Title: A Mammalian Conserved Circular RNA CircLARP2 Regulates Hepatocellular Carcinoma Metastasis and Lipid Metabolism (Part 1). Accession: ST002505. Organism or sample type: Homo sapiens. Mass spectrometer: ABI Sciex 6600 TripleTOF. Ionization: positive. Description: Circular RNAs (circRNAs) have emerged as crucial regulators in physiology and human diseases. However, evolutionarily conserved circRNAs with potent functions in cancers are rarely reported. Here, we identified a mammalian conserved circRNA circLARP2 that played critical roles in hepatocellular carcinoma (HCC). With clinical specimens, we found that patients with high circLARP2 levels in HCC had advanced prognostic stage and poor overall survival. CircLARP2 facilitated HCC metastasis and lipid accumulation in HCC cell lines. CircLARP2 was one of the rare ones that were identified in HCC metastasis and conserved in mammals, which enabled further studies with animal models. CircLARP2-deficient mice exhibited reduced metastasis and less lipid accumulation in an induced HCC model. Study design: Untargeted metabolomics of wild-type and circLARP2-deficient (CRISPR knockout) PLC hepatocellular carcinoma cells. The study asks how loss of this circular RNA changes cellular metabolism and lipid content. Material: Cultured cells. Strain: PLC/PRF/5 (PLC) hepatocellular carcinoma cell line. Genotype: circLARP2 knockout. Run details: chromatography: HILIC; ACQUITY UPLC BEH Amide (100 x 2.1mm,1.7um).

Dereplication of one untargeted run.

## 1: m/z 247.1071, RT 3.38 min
115.0569 9
118.0622 9
130.0637 27 C9H8N+ indolylmethyl (quinolinium)
132.0779 41
136.0641 13
142.0659 16 C10H8N+
146.0598 47 C9H8NO+
159.0923 100 C10H11N2+ tryptophan immonium
170.0585 23 C11H8NO+
188.0689 57 C11H10NO2+ from *C(Cc1c[nH]c2ccccc12)C(=O)O
ID: [M+H]+ of N-Acetyltryptophan (C13H14N2O3); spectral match. [nH]1cc(CC(NC(C)=O)C(=O)O)c2ccccc12

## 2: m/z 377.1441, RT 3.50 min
53.0383 3 C4H5+
57.0335 3 C3H5O+
69.0321 8
81.0328 5 C5H5O+
99.0444 5 C5H7O2+
172.0912 5
198.0550 3
243.0854 100
359.1143 5
359.1303 7
ID: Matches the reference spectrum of Riboflavin. Formula C17H20N4O6, ion [M+H]+, structure Cc1cc2nc3c(=O)[nH]c(=O)nc-3n(CC(O)C(O)C(O)CO)c2cc1C.

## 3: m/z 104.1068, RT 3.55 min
42.0351 2 C2H4N+
44.0522 41
45.0360 33
58.0665 75 C3H8N+ dimethyliminium
59.0752 9
60.0818 100 C3H10N+ protonated trimethylamine
104.1086 15
ID: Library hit: Choline; C5H14NO; [M]+; C[N+](C)(C)CCO.

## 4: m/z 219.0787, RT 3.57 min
56.0498 9 C3H6N+
58.0654 30 C3H8N+
58.9964 20
70.0646 26 C4H8N+
73.0108 8 C3H5S+
82.0658 13 C5H8N+
84.0469 9
99.0249 100 C5H7S+
116.0175 16 C4H6NOS+
116.0538 78 C5H10NS+
ID: Ion C8H15N2O3S+, likely [M+H]+ of C8H14N2O3S; structure open. Likely class: Carboxylic acids and derivatives.
Ranked candidates for C8H14N2O3S [M+H]+: CC1(C)NC(C(=O)NCC(=O)O)CS1 (in silico): 0.11 | CCC1NC(C(=O)NCC(=O)O)CS1 (in silico): 0.06 | C=CCSCC(N)C(=O)NCC(=O)O (in silico): 0.03 | not listed: 0.80

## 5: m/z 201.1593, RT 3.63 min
55.0506 4
60.0447 8 C2H6NO+
60.0807 4 C3H10N+
72.0414 4
83.0476 35 C5H7O+
100.0763 100 C5H10NO+
142.0842 12
ID: Composition C10H21N2O2+; not identified further.
Ranked candidates for C10H21N2O2 [M]+: CC(=O)CC(C[N+](C)(C)C)NC(C)=O (in silico): 0.13 | CC(=O)NC(=O)CCCC[N+](C)(C)C (in silico): 0.03 | not listed: 0.84

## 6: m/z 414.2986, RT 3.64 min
76.0433 67
107.0903 33
119.0858 33 C9H11+
175.1499 33
185.1280 33
215.1862 67
321.2549 67 C24H33+
339.2672 100 C24H35O+
ID: Composition C26H40NO3+; not identified further. Likely class: Steroids and steroid derivatives.
Ranked candidates for C26H41NO4 [M+H-H2O]+: CC(CCC(=O)NCC(=O)O)C1CCC2C3CC=C4CC(O)CCC4(C)C3CCC12C: 0.43 | not listed: 0.57

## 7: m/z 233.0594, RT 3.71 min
81.0556 9
84.0443 100 C4H6NO+
85.0107 10 C4H5S+
86.0047 18 C3H4NS+
112.0232 31
114.0341 20
116.0189 11
130.0316 28 C5H8NOS+
143.0255 9
169.0575 16
ID: Composition C8H13N2O4S+; not identified further. Likely class: Carboxylic acids and derivatives.

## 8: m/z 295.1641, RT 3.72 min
86.0973 12 C5H12N+
91.0509 12 C2H7N2O2+
91.0589 12
119.0567 18
120.0770 6
121.0567 12
132.0988 6
136.0739 100
137.0444 18
158.0606 6 C10H8NO+
ID: Ion C15H23N2O4+, likely [M+H]+ of C15H22N2O4; structure open.

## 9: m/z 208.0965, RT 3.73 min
45.0360 7
56.0498 7 C3H6N+
68.0502 15 C4H6N+
74.0204 22
91.0549 58 C7H7+
98.0595 100 C5H8NO+
107.0467 15
119.0475 53 C8H7O+
136.0690 37
144.0676 29
ID: Composition C11H14NO3+; not identified further.

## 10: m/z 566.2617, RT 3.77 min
86.0973 50 C5H12N+
120.0862 50
165.1069 50 C11H14F+
199.1680 25 C12H23O2+
227.1875 50
251.1035 75
251.1213 50
276.1390 100
364.1730 50
364.1811 75 C22H23FN3O+
ID: Formula C31H36FN3O6 ([M+H]+), rings plus double bonds: 15. No structure assigned.

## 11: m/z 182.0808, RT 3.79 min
56.0487 6
77.0392 16 C6H5+ phenyl
91.0549 100 C7H7+ benzyl/tropylium
95.0481 38 C6H7O+ from *c1ccc(O)cc1
107.0497 5 C7H7O+ hydroxybenzyl
118.0667 5
119.0490 37 C8H7O+
123.0392 32
136.0755 30 C8H10NO+ tyrosine immonium
147.0480 4
ID: [M+H]+, C9H11NO3, NC(Cc1ccc(O)cc1)C(=O)O, Tyrosine [level 2]. (Organic acids and derivatives > Carboxylic acids and derivatives)

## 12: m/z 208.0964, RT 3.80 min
43.0184 3
45.0322 9 C2H5O+
55.0204 3
65.0356 3
91.0549 100 C7H7+
107.0569 6
119.0475 16 C8H7O+
134.0586 6 C8H8NO+
134.0668 6
136.0723 33
ID: Composition C11H14NO3+; not identified further.

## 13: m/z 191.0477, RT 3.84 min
44.0494 5 C2H6N+
58.9954 13 C2H3S+
61.0112 5 C2H5S+
76.0189 9
76.0373 3
88.0221 100 C3H6NS+
ID: Composition C6H11N2O3S+; not identified further. Likely class: Carboxylic acids and derivatives.

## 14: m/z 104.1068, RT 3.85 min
43.0175 5 C2H3O+
43.0295 15
44.0513 43
45.0351 34
45.0577 15
58.0633 62
59.0688 5
60.0807 100 C3H10N+ protonated trimethylamine
86.0738 5
104.1057 15 precursor
ID: [M]+, C5H14NO, C[N+](C)(C)CCO, Choline [level 2]

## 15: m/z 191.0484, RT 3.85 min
44.0485 4
58.9943 10 C2H3S+
61.0112 4
76.0201 7 C2H6NS+
88.0207 100 C3H6NS+
ID: Composition C6H11N2O3S+; not identified further.

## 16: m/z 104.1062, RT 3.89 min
43.0304 17
44.0484 57 C2H6N+
45.0341 40 C2H5O+
45.0586 22
58.0632 55
59.0709 22
59.0763 6
59.8978 6
60.0785 100
104.1056 17 precursor
ID: [M]+ of Choline (C5H14NO); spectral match. C[N+](C)(C)CCO. Class: Organonitrogen compounds.

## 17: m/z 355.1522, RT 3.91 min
58.0654 40 C3H8N+
86.9089 20
97.0145 20
97.0311 80
112.0426 20
136.0608 100 C5H6N5+
145.0306 20 C6H9O2S+
146.0138 20
250.0891 80
298.0885 20
ID: Ion C14H23N6O3S+, likely [M]+ of C14H23N6O3S; structure open. Likely class: 5'-deoxyribonucleosides.
Ranked candidates for C14H23N6O3S [M]+: S-Adenosylmethioninamine, C[S+](CCCN)CC1OC(n2cnc3c(N)ncnc32)C(O)C1O: 0.62 | not listed: 0.38

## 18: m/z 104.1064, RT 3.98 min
42.0351 16 C2H4N+
43.0184 16 C2H3O+
44.0521 63
45.0341 39 C2H5O+
45.0558 31
58.0664 82 C3H8N+ dimethyliminium
59.0741 31
60.0839 100
104.1027 23
104.1099 16
ID: Choline, C5H14NO, [M]+, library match (level 2). SMILES C[N+](C)(C)CCO

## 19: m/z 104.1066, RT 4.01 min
42.0315 7
43.0184 14 C2H3O+
44.0484 20 C2H6N+
45.0369 46
45.0596 34
58.0654 85 C3H8N+ dimethyliminium
59.0720 14
59.0763 7
60.0839 100
104.1057 20 precursor
ID: [M]+, C5H14NO, C[N+](C)(C)CCO, Choline [level 2]

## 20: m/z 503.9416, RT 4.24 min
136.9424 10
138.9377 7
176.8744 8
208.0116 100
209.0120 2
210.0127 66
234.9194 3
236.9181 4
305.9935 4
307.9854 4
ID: No annotation.

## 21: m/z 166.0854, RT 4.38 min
77.0379 14 C6H5+ phenyl
79.0526 5 C6H7+ from *c1ccccc1
91.0562 8
93.0692 8 C7H9+ from *Cc1ccccc1
103.0558 55
107.0481 2 C7H7O+
118.0651 3
120.0814 100 C8H10N+ phenylalanine immonium
ID: Putatively Phenylalanine (C9H11NO2, [M+H]+): NC(Cc1ccccc1)C(=O)O

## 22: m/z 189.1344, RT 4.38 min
60.0556 10
70.0644 100 C4H8N+
130.0827 4
ID: Ion C7H17N4O2+, likely [M+H]+ of C7H16N4O2; structure open. Likely class: Carboxylic acids and derivatives.
Ranked candidates for C7H16N4O2 [M+H]+: Arginine methyl ester, COC(=O)C(N)CCCN=C(N)N: 0.14 | not listed: 0.86

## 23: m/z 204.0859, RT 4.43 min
69.0332 38 C4H5O+
70.0633 11
84.0443 35 C4H6NO+
96.0452 53 C5H6NO+
97.0297 14 C5H5O2+
98.0622 16
109.0317 14
126.0532 18
138.0513 100
144.0608 52
ID: Composition C8H14NO5+; not identified further. This ion alone may not settle the call.

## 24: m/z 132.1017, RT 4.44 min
41.0380 58 C3H5+
42.0342 3
43.0543 4 C3H7+
44.0494 100 C2H6N+
45.0331 4 C2H5O+
56.0497 12 C3H6N+
57.0568 16
58.0632 5
69.0694 65 C5H9+
86.0959 60 C5H12N+
ID: Composition C6H14NO2+; not identified further. Likely class: Carboxylic acids and derivatives.

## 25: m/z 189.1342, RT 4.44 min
43.0285 2
44.0494 2
56.0497 2
60.0567 8
69.0694 7 C5H9+
69.0764 2
70.0645 100 C4H8N+
71.0453 2
86.0972 7 C5H12N+
130.0844 4
ID: Ion C7H17N4O2+, likely [M+H]+ of C7H16N4O2; structure open. Likely class: Carboxylic acids and derivatives.
Ranked candidates for C7H16N4O2 [M+H]+: Arginine methyl ester, COC(=O)C(N)CCCN=C(N)N: 0.14 | not listed: 0.86

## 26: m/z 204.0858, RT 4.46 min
69.0343 33 C4H5O+
80.0490 17 C5H6N+
81.0302 17
84.0429 45 C4H6NO+
96.0452 100 C5H6NO+
97.0296 19 C5H5O2+
98.0580 22
126.0531 45
138.0578 94
144.0641 53 C6H10NO3+
ID: Composition C8H14NO5+; not identified further. This ion alone may not settle the call.

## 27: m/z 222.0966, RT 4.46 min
84.0455 24 C4H6NO+
96.0438 52 C5H6NO+
98.0566 23
98.9743 19
104.1055 25 C5H14NO+
105.1087 12
109.0257 12
126.0547 33 C6H8NO2+
138.0529 100
144.0658 31 C6H10NO3+
ID: Ion C8H16NO6+, likely [M+H]+ of C8H15NO6; structure open. Likely class: Organooxygen compounds.
Ranked candidates for C8H15NO6 [M+H]+: N-acetylglucosamine, CC(=O)NC1C(O)OC(CO)C(O)C1O: 0.36 | N-Acetyl-D-Mannosamine, CC(=O)NC(C=O)C(O)C(O)C(O)CO: 0.11 | CC(=O)NC(C(=O)C(O)CO)C(O)CO: 0.04 | not listed: 0.49

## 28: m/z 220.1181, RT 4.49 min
43.0165 56 C2H3O+
59.0492 41 C3H7O+
67.0545 41 C5H7+
70.0279 51 C3H4NO+
72.0461 73
85.0261 30
85.0637 30 C5H9O+
90.0532 100
98.0232 100 C4H4NO2+
124.0730 65
ID: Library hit: pantothenic acid; C9H17NO5; [M+H]+; CC(C)(CO)C(O)C(=O)NCCC(=O)O. Class: Organooxygen compounds.

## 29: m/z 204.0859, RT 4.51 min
43.0174 17 C2H3O+
69.0332 24 C4H5O+
84.0442 35 C4H6NO+
96.0438 66 C5H6NO+
97.0269 27 C5H5O2+
98.0594 24 C5H8NO+
109.0272 28 C6H5O2+
126.0547 23 C6H8NO2+
138.0512 100
144.0675 25
ID: Composition C8H14NO5+; not identified further. This ion alone may not settle the call.

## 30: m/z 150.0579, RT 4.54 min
44.9794 4 CHS+
56.0487 84 C3H6N+
61.0112 100 C2H5S+
74.0240 6 C2H4NO2+
84.0443 2 C4H6NO+
87.0255 9 C4H7S+
102.0512 2
ID: [M+H]+, C5H11NO2S, O=C(O)C(N)CCSC, Methionine [level 2]. Compound class: Organic acids and derivatives > Carboxylic acids and derivatives.

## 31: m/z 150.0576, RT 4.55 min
44.9794 4
56.0498 78 C3H6N+
61.0112 100 C2H5S+
72.0032 4
74.0228 7 C2H4NO2+
74.0603 2 C3H8NO+
84.0456 2 C4H6NO+
87.0281 7
ID: [M+H]+ of Methionine (C5H11NO2S); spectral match. CSCCC(N)C(=O)O. Class: Organic acids and derivatives / Carboxylic acids and derivatives.

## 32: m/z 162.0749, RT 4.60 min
41.0389 7 C3H5+
43.0175 7 C2H3O+
56.0476 52
57.0314 5
58.0632 5
74.0579 31
84.0430 100 C4H6NO+
102.0498 5
118.0896 5
120.0708 5
ID: Composition C6H12NO4+; not identified further. This ion alone may not settle the call.

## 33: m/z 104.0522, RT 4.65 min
44.0503 50 C2H6N+
44.9784 11 CHS+
45.0369 23
45.0586 19
45.9868 11
56.0497 8 C3H6N+
58.0653 57 C3H8N+
59.0752 8
60.0828 97
61.0111 100 C2H5S+
ID: Ion C4H10NS+, likely [M+H]+ of C4H9NS; structure open.
Ranked candidates for C4H9NS [M+H]+: Thiomorpholine, C1CSCCN1: 0.27 | 2-methyl-1,3-thiazolidine, CC1NCCS1: 0.05 | not listed: 0.68

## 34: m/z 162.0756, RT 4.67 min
41.0389 7 C3H5+
56.0487 42 C3H6N+
84.0429 100 C4H6NO+
116.0688 2
ID: Composition C6H12NO4+; not identified further. Likely class: Carboxylic acids and derivatives.

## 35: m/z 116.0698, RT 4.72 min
41.0390 13 C3H5+
56.0509 100 C3H6N+
59.9904 26
70.0646 26 C4H8N+
84.0457 26 C4H6NO+
ID: Ion C5H10NO2+, likely [M+H]+ of C5H9NO2; structure open.

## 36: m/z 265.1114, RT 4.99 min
42.0333 3
81.0429 12
122.0700 100 C6H8N3+
144.0508 19
ID: Composition C12H17N4OS+; not identified further. Likely class: Diazines.

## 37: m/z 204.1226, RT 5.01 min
57.0314 3
60.0807 8 C3H10N+ protonated trimethylamine
85.0288 100 C4H5O2+ acylcarnitine marker
144.0997 3
ID: Neutral formula C9H17NO4 ([M+H]+); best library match Acetylcarnitine, SMILES C(=O)([O-])CC(C[N+](C)(C)C)OC(C)=O. In shorthand, CAR 2:0. Class: Lipids and lipid-like molecules / Fatty Acyls.

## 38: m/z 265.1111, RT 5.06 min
81.0454 17 C4H5N2+
122.0731 100 C3H12N3S+
144.0525 22
ID: C12H17N4OS, seen as [M]+. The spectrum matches Thiamine, Cc1ncc(C[n+]2csc(CCO)c2C)c(=N)[nH]1 (MSI level 2). (Organoheterocyclic compounds > Diazines)
